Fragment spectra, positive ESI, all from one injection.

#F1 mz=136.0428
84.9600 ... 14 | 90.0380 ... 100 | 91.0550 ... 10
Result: Ion C4H10NO2S+, likely [M+H]+ of C4H9NO2S; structure open. Likely class: Carboxylic acids and derivatives. Estimated probability 1.00. Retention time: 0.9 min.
Ranked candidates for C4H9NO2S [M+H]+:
Homocysteine, NC(CCS)C(=O)O: 0.34
none of these: 0.66
Peak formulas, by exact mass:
90.0380 C3H8NS+ (loss of CH2O2)

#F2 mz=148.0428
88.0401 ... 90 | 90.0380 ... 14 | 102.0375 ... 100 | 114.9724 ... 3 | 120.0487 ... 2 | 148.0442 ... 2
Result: Ion formula C5H10NO2S+; adduct and structure open. Likely class: Carboxylic acids and derivatives. Estimated probability 1.00. Retention time: 1.0 min.
Ranked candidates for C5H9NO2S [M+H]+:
1,3-thiazinane-4-carboxylic acid, O=C(O)C1CCSCN1: 0.09
O=C1SCCC1NCO (in silico): 0.03
thiomorpholine-3-carboxylic acid, O=C(O)C1CSCCN1: 0.03
none of these: 0.85
Peak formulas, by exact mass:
148.0442 C5H10NO2S+ precursor
102.0375 C4H8NS+ (loss of CH2O2)
90.0380 C3H8NS+ (loss of C2H2O2)
88.0401 C3H6NO2+ (loss of C2H4S)

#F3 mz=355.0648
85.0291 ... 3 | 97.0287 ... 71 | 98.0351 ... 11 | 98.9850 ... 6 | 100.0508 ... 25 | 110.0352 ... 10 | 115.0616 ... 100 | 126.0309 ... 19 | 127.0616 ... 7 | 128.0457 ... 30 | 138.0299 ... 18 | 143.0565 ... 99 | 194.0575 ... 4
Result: Ion C9H16N4O9P+, likely [M+H]+ of C9H15N4O9P; structure open. Likely class: Organooxygen compounds. Estimated probability 0.99. Retention time: 1.1 min.
Ranked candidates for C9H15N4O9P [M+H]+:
Nc1c(NC2OC(COP(=O)(O)O)C(O)C2O)[nH]c(=O)[nH]c1=O: 0.10
Nc1cn(NC2OC(COP(=O)(O)O)C(O)C2O)c(=O)[nH]c1=O: 0.03
none of these: 0.87
Peak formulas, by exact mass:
194.0575 C6H13NO4P+
143.0565 C4H7N4O2+
138.0299 C5H4N3O2+
128.0457 C4H6N3O2+
127.0616 C4H7N4O+
126.0309 C2H9NO3P+
110.0352 C4H4N3O+
100.0508 C3H6N3O+
98.0351 C3H4N3O+
97.0287 C5H5O2+

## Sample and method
Acquired on: Thermo Fusion
Material: metabolite standards
Run type: standard
Dataset: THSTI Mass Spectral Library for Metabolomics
